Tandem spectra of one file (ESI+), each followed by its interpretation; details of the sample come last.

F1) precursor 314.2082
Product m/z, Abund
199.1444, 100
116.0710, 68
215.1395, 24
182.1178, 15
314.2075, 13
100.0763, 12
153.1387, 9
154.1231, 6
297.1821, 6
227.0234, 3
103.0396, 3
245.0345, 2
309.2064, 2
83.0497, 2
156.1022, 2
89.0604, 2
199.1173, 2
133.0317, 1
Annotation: C15H28N3O4+; most likely C15H27N3O4 as [M+H]+. No structure assigned. Likely class: Carboxylic acids and derivatives. RT 3.0 min.
Peak formulas, by exact mass: 100.0763 C5H10NO+; 116.0710 C5H10NO2+; 153.1387 C9H17N2+; 154.1231 C9H16NO+; 182.1178 C10H16NO2+; 199.1444 C10H19N2O2+; 215.1395 C10H19N2O3+ (loss of C5H9NO); 297.1821 C15H25N2O4+ (loss of NH3); 314.2075 C15H28N3O4+ precursor

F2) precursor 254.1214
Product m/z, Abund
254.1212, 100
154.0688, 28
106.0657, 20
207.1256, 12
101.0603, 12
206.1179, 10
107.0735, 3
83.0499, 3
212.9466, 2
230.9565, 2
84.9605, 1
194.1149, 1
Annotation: Formula only (level 4): C13H19NO2S, [M+H]+. RT 3.1 min.
Peak formulas, by exact mass: 83.0499 C5H7O+; 101.0603 C5H9O2+; 106.0657 C7H8N+; 107.0735 C7H9N+•; 154.0688 C8H12NS+; 206.1179 C12H16NO2+ (loss of CH4S); 207.1256 C12H17NO2+•; 254.1212 C13H20NO2S+ precursor

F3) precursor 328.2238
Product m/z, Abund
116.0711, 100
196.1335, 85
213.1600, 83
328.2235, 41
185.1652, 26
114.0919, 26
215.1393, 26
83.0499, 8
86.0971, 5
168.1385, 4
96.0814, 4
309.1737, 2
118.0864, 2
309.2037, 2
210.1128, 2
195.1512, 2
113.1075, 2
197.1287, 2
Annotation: C16H30N3O4+; most likely C16H29N3O4 as [M+H]+. No structure assigned. Likely class: Carboxylic acids and derivatives. RT 3.3 min.
Peak formulas, by exact mass: 83.0499 C5H7O+; 86.0971 C5H12N+; 114.0919 C6H12NO+; 116.0711 C5H10NO2+; 185.1652 C10H21N2O+; 196.1335 C11H18NO2+; 213.1600 C11H21N2O2+; 215.1393 C10H19N2O3+; 328.2235 C16H30N3O4+ precursor
Possible structures for C16H29N3O4 [M+H]+ (probability): CC(C)C(NC(=O)CCCCCN)C(=O)N1CCCC1C(=O)O (in silico) (7%); Leu-Val-Pro, CC(C)CC(N)C(=O)NC(C(=O)N1CCCC1C(=O)O)C(C)C (4%); not listed (89%)

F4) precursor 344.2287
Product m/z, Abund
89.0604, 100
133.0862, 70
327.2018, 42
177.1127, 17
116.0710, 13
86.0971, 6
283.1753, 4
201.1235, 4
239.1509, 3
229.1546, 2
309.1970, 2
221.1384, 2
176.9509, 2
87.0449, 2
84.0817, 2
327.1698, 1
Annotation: [M+NH4]+ of C14H30O8: heptaethylene glycol, OCCOCCOCCOCCOCCOCCOCCO. Likely class: Organooxygen compounds. RT 3.3 min.
Peak formulas, by exact mass: 89.0604 C4H9O2+ (*CCOCCO); 133.0862 C6H13O3+ (*CCOCCOCCO); 177.1127 C8H17O4+ (*CCOCCOCCOCCO); 327.2018 C14H31O8+ (loss of NH3)
Possible structures for C14H30O8 [M+NH4]+ (probability): heptaethylene glycol, OCCOCCOCCOCCOCCOCCOCCO (95%); not listed (5%)

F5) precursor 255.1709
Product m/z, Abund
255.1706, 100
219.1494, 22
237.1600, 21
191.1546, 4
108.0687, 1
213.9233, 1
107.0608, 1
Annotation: C13H23N2O3+; most likely C13H22N2O3 as [M+H]+. No structure assigned. RT 3.3 min.
Peak formulas, by exact mass: 191.1546 C12H19N2+ (loss of CH2O2 + H2O); 219.1494 C13H19N2O+ (loss of 2 H2O); 237.1600 C13H21N2O2+ (loss of H2O); 255.1706 C13H23N2O3+ precursor
Possible structures for C13H22N2O3 [M+H]+ (probability): O=C(O)CCCCCCCCC(O)c1cnc[nH]1 (in silico) (11%); not listed (89%)

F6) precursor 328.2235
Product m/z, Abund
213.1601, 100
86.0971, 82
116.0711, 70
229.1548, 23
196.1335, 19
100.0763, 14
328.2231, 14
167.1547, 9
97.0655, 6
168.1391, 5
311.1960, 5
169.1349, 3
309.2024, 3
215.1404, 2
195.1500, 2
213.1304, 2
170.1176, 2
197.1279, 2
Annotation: C16H30N3O4+; most likely C16H29N3O4 as [M+H]+. No structure assigned. Likely class: Carboxylic acids and derivatives. RT 3.6 min.
Peak formulas, by exact mass: 86.0971 C5H12N+; 97.0655 C6H9O+; 100.0763 C5H10NO+; 116.0711 C5H10NO2+; 167.1547 C10H19N2+; 168.1391 C10H18NO+; 196.1335 C11H18NO2+; 213.1601 C11H21N2O2+; 229.1548 C11H21N2O3+ (loss of C5H9NO); 328.2231 C16H30N3O4+ precursor
Possible structures for C16H29N3O4 [M+H]+ (probability): Val-Leu-Pro, CC(C)CC(NC(=O)C(N)C(C)C)C(=O)N1CCCC1C(=O)O (15%); Val-Ile-Pro, CCC(C)C(NC(=O)C(N)C(C)C)C(=O)N1CCCC1C(=O)O (10%); Ile-Val-Pro, CCC(C)C(N)C(=O)NC(C(=O)N1CCCC1C(=O)O)C(C)C (5%); Leu-Val-Pro, CC(C)CC(N)C(=O)NC(C(=O)N1CCCC1C(=O)O)C(C)C (5%); not listed (65%)

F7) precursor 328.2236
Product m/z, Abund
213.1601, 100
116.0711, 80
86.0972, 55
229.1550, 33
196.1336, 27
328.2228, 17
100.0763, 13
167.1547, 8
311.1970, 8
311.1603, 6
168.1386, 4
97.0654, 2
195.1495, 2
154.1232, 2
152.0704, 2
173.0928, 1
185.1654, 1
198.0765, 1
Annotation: C16H30N3O4+; most likely C16H29N3O4 as [M+H]+. No structure assigned. Likely class: Carboxylic acids and derivatives. RT 3.7 min.
Peak formulas, by exact mass: 86.0972 C5H12N+; 100.0763 C5H10NO+; 116.0711 C5H10NO2+; 167.1547 C10H19N2+; 196.1336 C11H18NO2+; 213.1601 C11H21N2O2+; 229.1550 C11H21N2O3+ (loss of C5H9NO); 311.1970 C16H27N2O4+ (loss of NH3); 328.2228 C16H30N3O4+ precursor
Possible structures for C16H29N3O4 [M+H]+ (probability): Val-Leu-Pro, CC(C)CC(NC(=O)C(N)C(C)C)C(=O)N1CCCC1C(=O)O (15%); Val-Ile-Pro, CCC(C)C(NC(=O)C(N)C(C)C)C(=O)N1CCCC1C(=O)O (10%); Ile-Val-Pro, CCC(C)C(N)C(=O)NC(C(=O)N1CCCC1C(=O)O)C(C)C (5%); Leu-Val-Pro, CC(C)CC(N)C(=O)NC(C(=O)N1CCCC1C(=O)O)C(C)C (5%); not listed (65%)

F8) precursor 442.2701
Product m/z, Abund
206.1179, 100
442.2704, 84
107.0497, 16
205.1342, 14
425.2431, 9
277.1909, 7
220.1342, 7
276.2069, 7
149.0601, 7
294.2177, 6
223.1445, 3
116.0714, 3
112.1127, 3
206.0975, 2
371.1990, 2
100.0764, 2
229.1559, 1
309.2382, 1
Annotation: C25H36N3O4+; most likely C25H35N3O4 as [M+H]+. No structure assigned. Likely class: Phenols. RT 4.1 min.
Peak formulas, by exact mass: 107.0497 C7H7O+; 149.0601 C9H9O2+; 205.1342 C12H17N2O+; 206.1179 C12H16NO2+; 220.1342 C13H18NO2+; 276.2069 C16H26N3O+; 277.1909 C16H25N2O2+; 294.2177 C16H28N3O2+; 425.2431 C25H33N2O4+ (loss of NH3); 442.2704 C25H36N3O4+ precursor
Possible structures for C25H35N3O4 [M+H]+ (probability): NCCCCN(CCCNC(=O)CCc1ccc(O)cc1)C(=O)CCc1ccc(O)cc1 (in silico) (11%); O=C(CCc1ccc(O)cc1)NCCCCNCCCNC(=O)CCc1ccc(O)cc1 (in silico) (5%); not listed (84%)

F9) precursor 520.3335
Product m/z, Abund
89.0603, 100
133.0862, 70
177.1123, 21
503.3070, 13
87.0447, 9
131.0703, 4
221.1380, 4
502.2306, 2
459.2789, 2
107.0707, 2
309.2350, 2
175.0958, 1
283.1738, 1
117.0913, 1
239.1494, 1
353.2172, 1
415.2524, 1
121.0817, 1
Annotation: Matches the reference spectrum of undecaethylene glycol. Formula C22H46O12, ion [M+NH4]+, structure OCCOCCOCCOCCOCCOCCOCCOCCOCCOCCOCCO. Class: Organooxygen compounds. RT 4.2 min.
Peak formulas, by exact mass: 87.0447 C4H7O2+; 89.0603 C4H9O2+ (*CCOCCO); 131.0703 C6H11O3+; 133.0862 C6H13O3+ (*CCOCCOCCO); 177.1123 C8H17O4+ (*CCOCCOCCOCCO); 221.1380 C10H21O5+ (*CCOCCOCCOCCOCCO); 503.3070 C22H47O12+ (loss of NH3)

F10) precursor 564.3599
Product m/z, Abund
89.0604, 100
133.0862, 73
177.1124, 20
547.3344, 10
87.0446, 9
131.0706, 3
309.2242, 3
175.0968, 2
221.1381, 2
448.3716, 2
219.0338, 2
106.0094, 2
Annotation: [M+NH4]+, C24H50O13, OCCOCCOCCOCCOCCOCCOCCOCCOCCOCCOCCOCCO, dodecaethylene glycol [level 2]. Compound class: Organic oxygen compounds > Organooxygen compounds. RT 4.3 min.
Peak formulas, by exact mass: 87.0446 C4H7O2+; 89.0604 C4H9O2+ (*CCOCCO); 131.0706 C6H11O3+; 133.0862 C6H13O3+ (*CCOCCOCCO); 175.0968 C8H15O4+; 177.1124 C8H17O4+ (*CCOCCOCCOCCO); 221.1381 C10H21O5+ (*CCOCCOCCOCCOCCO); 547.3344 C24H51O13+ (loss of NH3)

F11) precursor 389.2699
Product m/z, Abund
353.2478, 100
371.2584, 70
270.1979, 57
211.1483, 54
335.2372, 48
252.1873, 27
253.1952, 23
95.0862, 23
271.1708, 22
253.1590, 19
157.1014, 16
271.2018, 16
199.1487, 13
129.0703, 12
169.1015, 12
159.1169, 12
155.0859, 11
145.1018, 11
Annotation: Ion formula C24H37O4+; adduct and structure open. Likely class: Steroids and steroid derivatives. RT 5.3 min.
Peak formulas, by exact mass: 95.0862 C7H11+; 129.0703 C10H9+; 145.1018 C11H13+; 155.0859 C12H11+; 157.1014 C12H13+; 159.1169 C12H15+; 169.1015 C13H13+; 199.1487 C15H19+; 211.1483 C16H19+; 252.1873 C19H24+•; 253.1952 C19H25+; 270.1979 C19H26O+•; 271.1708 C18H23O2+; 335.2372 C24H31O+ (loss of 3 H2O); 353.2478 C24H33O2+ (loss of 2 H2O); 371.2584 C24H35O3+ (loss of H2O)

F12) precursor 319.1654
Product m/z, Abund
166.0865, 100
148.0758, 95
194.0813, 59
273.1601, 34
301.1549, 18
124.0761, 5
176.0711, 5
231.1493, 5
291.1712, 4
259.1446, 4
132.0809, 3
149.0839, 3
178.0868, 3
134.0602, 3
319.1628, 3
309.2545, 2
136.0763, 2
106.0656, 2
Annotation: C17H23N2O4+; most likely C17H22N2O4 as [M+H]+. No structure assigned. RT 5.4 min.
Peak formulas, by exact mass: 124.0761 C7H10NO+; 148.0758 C9H10NO+; 166.0865 C9H12NO2+; 176.0711 C10H10NO2+; 194.0813 C10H12NO3+; 231.1493 C14H19N2O+ (loss of C3H4O3); 273.1601 C16H21N2O2+ (loss of CH2O2); 301.1549 C17H21N2O3+ (loss of H2O); 319.1628 C17H23N2O4+ precursor

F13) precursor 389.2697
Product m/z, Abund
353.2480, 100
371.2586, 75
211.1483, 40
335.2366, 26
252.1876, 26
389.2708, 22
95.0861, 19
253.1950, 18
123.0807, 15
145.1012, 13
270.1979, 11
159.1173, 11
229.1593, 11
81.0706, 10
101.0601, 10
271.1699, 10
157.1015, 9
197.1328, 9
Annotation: Ion formula C24H37O4+; adduct and structure open. Likely class: Steroids and steroid derivatives. RT 5.5 min.
Peak formulas, by exact mass: 81.0706 C6H9+; 95.0861 C7H11+; 101.0601 C5H9O2+; 123.0807 C8H11O+; 145.1012 C11H13+; 157.1015 C12H13+; 159.1173 C12H15+; 197.1328 C15H17+; 211.1483 C16H19+; 229.1593 C16H21O+; 252.1876 C19H24+•; 253.1950 C19H25+; 270.1979 C19H26O+•; 271.1699 C18H23O2+; 335.2366 C24H31O+ (loss of 3 H2O); 353.2480 C24H33O2+ (loss of 2 H2O); 371.2586 C24H35O3+ (loss of H2O); 389.2708 C24H37O4+ precursor

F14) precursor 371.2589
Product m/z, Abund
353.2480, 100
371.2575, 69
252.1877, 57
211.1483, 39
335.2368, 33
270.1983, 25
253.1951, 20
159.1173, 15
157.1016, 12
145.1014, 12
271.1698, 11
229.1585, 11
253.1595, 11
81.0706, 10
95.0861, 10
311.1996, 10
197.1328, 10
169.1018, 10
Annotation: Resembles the [M+H-2H2O]+ spectrum of 3a,4b,7a-trihydroxy-5b-cholanoic acid (CC(CCC(=O)O)C1CCC2C3C(O)CC4C(O)C(O)CCC4(C)C3CCC12C, m/z 373.2737); the precursor differs by -H2. That gives C24H35O3+. The formula is firmer than the structure. Possibly an in-source product of F13. RT 5.5 min.
Peak formulas, by exact mass: 95.0861 C7H11+; 145.1014 C11H13+; 157.1016 C12H13+; 159.1173 C12H15+; 169.1018 C13H13+; 197.1328 C15H17+; 211.1483 C16H19+; 229.1585 C16H21O+; 252.1877 C19H24+•; 253.1951 C19H25+; 335.2368 C24H31O+ (loss of 2 H2O); 353.2480 C24H33O2+ (loss of H2O); 371.2575 C24H35O3+ precursor

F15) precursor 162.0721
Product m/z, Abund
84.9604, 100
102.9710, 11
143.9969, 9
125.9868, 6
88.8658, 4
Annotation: No annotation. RT 5.5 min.

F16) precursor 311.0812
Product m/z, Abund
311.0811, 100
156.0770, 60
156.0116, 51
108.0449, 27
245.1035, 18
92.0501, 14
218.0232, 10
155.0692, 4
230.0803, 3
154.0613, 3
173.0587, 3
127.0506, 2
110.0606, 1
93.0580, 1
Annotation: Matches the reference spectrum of Sulfadimethoxine. Formula C12H14N4O4S, ion [M+H]+, structure COc1cc(NS(=O)(=O)c2ccc(N)cc2)nc(OC)n1. Class: Benzene and substituted derivatives. RT 5.6 min.
Peak formulas, by exact mass: 92.0501 C6H6N+ (*c1ccc(N)cc1); 108.0449 C6H6NO+; 110.0606 C6H8NO+; 127.0506 C5H7N2O2+; 154.0613 C6H8N3O2+ (*Nc1cc(OC)nc(OC)n1); 156.0116 C6H6NO2S+ (*S(=O)(=O)c1ccc(N)cc1); 156.0770 C6H10N3O2+ (*Nc1cc(OC)nc(OC)n1); 218.0232 C6H8N3O4S+ (*S(=O)(=O)Nc1cc(OC)nc(OC)n1); 245.1035 C12H13N4O2+ (loss of H2O2S); 311.0811 C12H15N4O4S+ precursor

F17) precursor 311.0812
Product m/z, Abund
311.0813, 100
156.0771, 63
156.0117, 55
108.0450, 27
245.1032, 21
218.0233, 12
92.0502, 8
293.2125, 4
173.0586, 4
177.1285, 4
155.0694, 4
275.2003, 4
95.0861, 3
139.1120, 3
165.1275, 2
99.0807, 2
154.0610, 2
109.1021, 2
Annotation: Neutral formula C12H14N4O4S ([M+H]+); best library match Sulfadimethoxine, SMILES COc1cc(NS(=O)(=O)c2ccc(N)cc2)nc(OC)n1. Compound class: Benzenoids / Benzene and substituted derivatives. RT 5.7 min.
Peak formulas, by exact mass: 92.0502 C6H6N+ (*c1ccc(N)cc1); 108.0450 C6H6NO+; 154.0610 C6H8N3O2+ (*Nc1cc(OC)nc(OC)n1); 156.0117 C6H6NO2S+ (*S(=O)(=O)c1ccc(N)cc1); 156.0771 C6H10N3O2+ (*Nc1cc(OC)nc(OC)n1); 218.0233 C6H8N3O4S+ (*S(=O)(=O)Nc1cc(OC)nc(OC)n1); 245.1032 C12H13N4O2+ (loss of H2O2S); 311.0813 C12H15N4O4S+ precursor

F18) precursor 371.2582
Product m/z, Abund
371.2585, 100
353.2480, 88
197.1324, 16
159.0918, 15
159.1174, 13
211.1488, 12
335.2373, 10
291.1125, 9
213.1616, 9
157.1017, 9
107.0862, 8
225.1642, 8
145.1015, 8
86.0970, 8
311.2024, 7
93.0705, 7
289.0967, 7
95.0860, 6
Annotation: Ion formula C24H35O3+; adduct and structure open. Likely class: Steroids and steroid derivatives. RT 5.7 min.
Peak formulas, by exact mass: 93.0705 C7H9+; 95.0860 C7H11+; 107.0862 C8H11+; 145.1015 C11H13+; 157.1017 C12H13+; 159.1174 C12H15+; 197.1324 C15H17+; 211.1488 C16H19+; 225.1642 C17H21+; 311.2024 C21H27O2+ (loss of C3H8O); 335.2373 C24H31O+ (loss of 2 H2O); 353.2480 C24H33O2+ (loss of H2O); 371.2585 C24H35O3+ precursor

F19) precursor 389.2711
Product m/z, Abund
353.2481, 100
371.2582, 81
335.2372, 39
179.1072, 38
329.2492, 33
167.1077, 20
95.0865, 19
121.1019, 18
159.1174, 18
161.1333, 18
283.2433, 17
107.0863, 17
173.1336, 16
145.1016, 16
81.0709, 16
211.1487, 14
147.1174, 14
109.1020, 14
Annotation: Ion formula C24H37O4+; adduct and structure open. Likely class: Steroids and steroid derivatives. RT 5.7 min.
Peak formulas, by exact mass: 81.0709 C6H9+; 95.0865 C7H11+; 107.0863 C8H11+; 109.1020 C8H13+; 121.1019 C9H13+; 145.1016 C11H13+; 147.1174 C11H15+; 159.1174 C12H15+; 161.1333 C12H17+; 167.1077 C10H15O2+; 173.1336 C13H17+; 179.1072 C11H15O2+; 211.1487 C16H19+; 283.2433 C21H31+; 329.2492 C22H33O2+ (loss of C2H4O2); 335.2372 C24H31O+ (loss of 3 H2O); 353.2481 C24H33O2+ (loss of 2 H2O); 371.2582 C24H35O3+ (loss of H2O)

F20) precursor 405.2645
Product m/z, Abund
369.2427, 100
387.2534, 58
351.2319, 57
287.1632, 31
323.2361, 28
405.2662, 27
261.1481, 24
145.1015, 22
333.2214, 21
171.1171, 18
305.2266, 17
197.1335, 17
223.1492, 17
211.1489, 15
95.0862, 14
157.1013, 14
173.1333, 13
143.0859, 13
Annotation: Ion formula C24H37O5+; adduct and structure open. Likely class: Steroids and steroid derivatives. RT 5.9 min.
Peak formulas, by exact mass: 95.0862 C7H11+; 143.0859 C11H11+; 145.1015 C11H13+; 157.1013 C12H13+; 171.1171 C13H15+; 173.1333 C13H17+; 197.1335 C15H17+; 211.1489 C16H19+; 261.1481 C16H21O3+; 305.2266 C23H29+; 333.2214 C24H29O+ (loss of H8O4); 351.2319 C24H31O2+ (loss of 3 H2O); 369.2427 C24H33O3+ (loss of 2 H2O); 387.2534 C24H35O4+ (loss of H2O); 405.2662 C24H37O5+ precursor

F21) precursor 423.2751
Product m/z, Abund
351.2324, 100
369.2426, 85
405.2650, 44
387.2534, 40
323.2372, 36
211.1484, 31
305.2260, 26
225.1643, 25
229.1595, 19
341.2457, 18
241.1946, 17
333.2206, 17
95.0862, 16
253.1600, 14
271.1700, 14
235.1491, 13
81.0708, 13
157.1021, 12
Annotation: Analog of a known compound (CCC(CO)OC(=O)CCC(C)C1CCC2C3C(=O)CC4CC(O)CCC4(C)C3CC(=O)C12C); mass difference -54.0470, -C4H6. So [M+H]+ of C24H38O6. The link is tentative. RT 5.9 min.
Peak formulas, by exact mass: 95.0862 C7H11+; 157.1021 C12H13+; 211.1484 C16H19+; 229.1595 C16H21O+; 305.2260 C23H29+; 323.2372 C23H31O+; 351.2324 C24H31O2+ (loss of H8O4); 369.2426 C24H33O3+ (loss of 3 H2O); 387.2534 C24H35O4+ (loss of 2 H2O); 405.2650 C24H37O5+ (loss of H2O)

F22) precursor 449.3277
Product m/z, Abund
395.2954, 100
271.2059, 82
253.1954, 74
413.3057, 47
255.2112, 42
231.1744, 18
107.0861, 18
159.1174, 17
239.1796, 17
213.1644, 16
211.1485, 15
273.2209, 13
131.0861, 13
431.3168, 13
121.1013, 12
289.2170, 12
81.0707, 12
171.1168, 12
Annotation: Ion formula C27H45O5+; adduct and structure open. Likely class: Steroids and steroid derivatives. RT 6.0 min.
Peak formulas, by exact mass: 81.0707 C6H9+; 107.0861 C8H11+; 121.1013 C9H13+; 131.0861 C10H11+; 159.1174 C12H15+; 171.1168 C13H15+; 211.1485 C16H19+; 213.1644 C16H21+; 231.1744 C16H23O+; 239.1796 C18H23+; 255.2112 C19H27+; 271.2059 C19H27O+; 273.2209 C19H29O+; 289.2170 C19H29O2+; 395.2954 C27H39O2+ (loss of 3 H2O); 413.3057 C27H41O3+ (loss of 2 H2O); 431.3168 C27H43O4+ (loss of H2O)
Possible structures (probability): CC(CCC(O)C(C)C1C(O)CC2C3C(O)CC4CC(O)CCC4(C)C3CCC21C)C(=O)O as [M+H-H2O]+ (17%); CC(CCC(O)C(C)C1CCC2C3C(O)CC4CC(O)CCC4(C)C3CC(O)C12C)C(=O)O as [M+H-H2O]+ (9%); CC1CCC(C(C)C2CCC3C4C(O)CC5CC(O)CCC5(C)C4CC(O)C23C)OC1=O as [M+H]+ (3%); CC(CCC(O)C(C)C(=O)O)C1C(O)CC2C3C(O)CC4CC(O)CCC4(C)C3CCC21C as [M+H-H2O]+ (3%); not listed (68%)

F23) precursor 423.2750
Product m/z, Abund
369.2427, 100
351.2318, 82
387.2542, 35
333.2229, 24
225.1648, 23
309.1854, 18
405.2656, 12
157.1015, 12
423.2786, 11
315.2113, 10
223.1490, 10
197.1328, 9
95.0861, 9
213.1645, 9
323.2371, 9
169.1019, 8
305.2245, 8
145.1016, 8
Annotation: Level 3: related to the [M+H]+ ion of a known compound, CCC(CO)OC(=O)CCC(C)C1CCC2C3C(=O)CC4CC(O)CCC4(C)C3CC(=O)C12C, with -C4H6 (-54.0470 Da). Likely C24H38O6, observed as [M+H]+. Treat the relationship as a lead only. RT 6.0 min.
Peak formulas, by exact mass: 95.0861 C7H11+; 145.1016 C11H13+; 157.1015 C12H13+; 169.1019 C13H13+; 197.1328 C15H17+; 223.1490 C17H19+; 309.1854 C21H25O2+; 323.2371 C23H31O+; 333.2229 C24H29O+ (loss of H10O5); 351.2318 C24H31O2+ (loss of H8O4); 369.2427 C24H33O3+ (loss of 3 H2O); 387.2542 C24H35O4+ (loss of 2 H2O); 405.2656 C24H37O5+ (loss of H2O); 423.2786 C24H39O6+ precursor

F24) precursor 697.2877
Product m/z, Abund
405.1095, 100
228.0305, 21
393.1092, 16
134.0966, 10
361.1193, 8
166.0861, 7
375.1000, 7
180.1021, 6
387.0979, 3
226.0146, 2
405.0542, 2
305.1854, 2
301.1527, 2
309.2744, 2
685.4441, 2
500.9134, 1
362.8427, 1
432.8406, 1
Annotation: Not annotated. RT 6.0 min.

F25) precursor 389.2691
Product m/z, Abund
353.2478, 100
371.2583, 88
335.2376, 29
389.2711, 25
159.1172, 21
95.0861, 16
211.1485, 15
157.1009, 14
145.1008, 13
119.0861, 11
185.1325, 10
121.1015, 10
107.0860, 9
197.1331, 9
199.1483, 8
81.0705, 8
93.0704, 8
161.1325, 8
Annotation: Ion formula C24H37O4+; adduct and structure open. Likely class: Steroids and steroid derivatives. RT 6.1 min.
Peak formulas, by exact mass: 81.0705 C6H9+; 93.0704 C7H9+; 95.0861 C7H11+; 107.0860 C8H11+; 119.0861 C9H11+; 121.1015 C9H13+; 145.1008 C11H13+; 157.1009 C12H13+; 159.1172 C12H15+; 161.1325 C12H17+; 185.1325 C14H17+; 197.1331 C15H17+; 199.1483 C15H19+; 211.1485 C16H19+; 335.2376 C24H31O+ (loss of 3 H2O); 353.2478 C24H33O2+ (loss of 2 H2O); 371.2583 C24H35O3+ (loss of H2O); 389.2711 C24H37O4+ precursor

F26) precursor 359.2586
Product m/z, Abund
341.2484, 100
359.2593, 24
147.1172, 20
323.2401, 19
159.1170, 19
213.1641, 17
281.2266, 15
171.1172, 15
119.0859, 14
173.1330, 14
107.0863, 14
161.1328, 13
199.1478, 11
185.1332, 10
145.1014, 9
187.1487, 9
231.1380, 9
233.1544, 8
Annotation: Ion formula C23H35O3+; adduct and structure open. Likely class: Steroids and steroid derivatives. RT 6.1 min.
Peak formulas, by exact mass: 107.0863 C8H11+; 119.0859 C9H11+; 145.1014 C11H13+; 147.1172 C11H15+; 159.1170 C12H15+; 161.1328 C12H17+; 171.1172 C13H15+; 173.1330 C13H17+; 185.1332 C14H17+; 187.1487 C14H19+; 199.1478 C15H19+; 213.1641 C16H21+; 231.1380 C15H19O2+; 233.1544 C15H21O2+; 281.2266 C21H29+ (loss of C2H6O3); 341.2484 C23H33O2+ (loss of H2O); 359.2593 C23H35O3+ precursor

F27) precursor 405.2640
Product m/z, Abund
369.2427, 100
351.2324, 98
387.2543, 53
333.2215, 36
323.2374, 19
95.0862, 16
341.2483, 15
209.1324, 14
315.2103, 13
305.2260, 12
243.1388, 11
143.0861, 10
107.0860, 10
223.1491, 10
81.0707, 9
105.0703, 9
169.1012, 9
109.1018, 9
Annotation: Ion formula C24H37O5+; adduct and structure open. Likely class: Steroids and steroid derivatives. RT 6.1 min.
Peak formulas, by exact mass: 81.0707 C6H9+; 95.0862 C7H11+; 105.0703 C8H9+; 107.0860 C8H11+; 109.1018 C8H13+; 143.0861 C11H11+; 169.1012 C13H13+; 209.1324 C16H17+; 243.1388 C16H19O2+; 305.2260 C23H29+; 315.2103 C24H27+ (loss of H10O5); 323.2374 C23H31O+ (loss of CH6O4); 333.2215 C24H29O+ (loss of H8O4); 341.2483 C23H33O2+ (loss of CH2O2 + H2O); 351.2324 C24H31O2+ (loss of 3 H2O); 369.2427 C24H33O3+ (loss of 2 H2O); 387.2543 C24H35O4+ (loss of H2O)

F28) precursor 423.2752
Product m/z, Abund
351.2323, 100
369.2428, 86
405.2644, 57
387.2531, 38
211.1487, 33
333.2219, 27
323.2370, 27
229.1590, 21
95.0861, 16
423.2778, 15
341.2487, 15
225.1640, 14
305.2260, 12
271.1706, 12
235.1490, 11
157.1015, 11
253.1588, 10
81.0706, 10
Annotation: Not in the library, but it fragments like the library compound (CCC(CO)OC(=O)CCC(C)C1CCC2C3C(=O)CC4CC(O)CCC4(C)C3CC(=O)C12C) offset by -54.0470 = -C4H6. Ion C24H39O6+, neutral C24H38O6. The scaffold is a hypothesis. RT 6.1 min.
Peak formulas, by exact mass: 95.0861 C7H11+; 157.1015 C12H13+; 211.1487 C16H19+; 229.1590 C16H21O+; 305.2260 C23H29+; 323.2370 C23H31O+; 333.2219 C24H29O+ (loss of H10O5); 341.2487 C23H33O2+ (loss of CH6O4); 351.2323 C24H31O2+ (loss of H8O4); 369.2428 C24H33O3+ (loss of 3 H2O); 387.2531 C24H35O4+ (loss of 2 H2O); 405.2644 C24H37O5+ (loss of H2O); 423.2778 C24H39O6+ precursor

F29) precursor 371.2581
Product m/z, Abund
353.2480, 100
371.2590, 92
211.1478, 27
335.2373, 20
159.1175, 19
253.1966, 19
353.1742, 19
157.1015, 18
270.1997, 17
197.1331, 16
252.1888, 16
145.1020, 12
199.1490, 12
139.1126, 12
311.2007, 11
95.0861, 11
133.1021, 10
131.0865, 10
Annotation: Ion formula C24H35O3+; adduct and structure open. Likely class: Steroids and steroid derivatives. May be an in-source fragment. RT 6.1 min.
Peak formulas, by exact mass: 95.0861 C7H11+; 131.0865 C10H11+; 133.1021 C10H13+; 139.1126 C9H15O+; 145.1020 C11H13+; 157.1015 C12H13+; 159.1175 C12H15+; 197.1331 C15H17+; 199.1490 C15H19+; 211.1478 C16H19+; 252.1888 C19H24+•; 253.1966 C19H25+; 270.1997 C19H26O+•; 311.2007 C21H27O2+ (loss of C3H8O); 335.2373 C24H31O+ (loss of 2 H2O); 353.2480 C24H33O2+ (loss of H2O); 371.2590 C24H35O3+ precursor

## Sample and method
Organism or sample type: Mus musculus
Instrument: Q Exactive
Run details: material: feces; treatment: iron-enriched diet (0.6% Fe); method: C18 reverse phase, positive ESI, Q Exactive; health: healthy; extract: methanol-water (4:1); time: day 96
Data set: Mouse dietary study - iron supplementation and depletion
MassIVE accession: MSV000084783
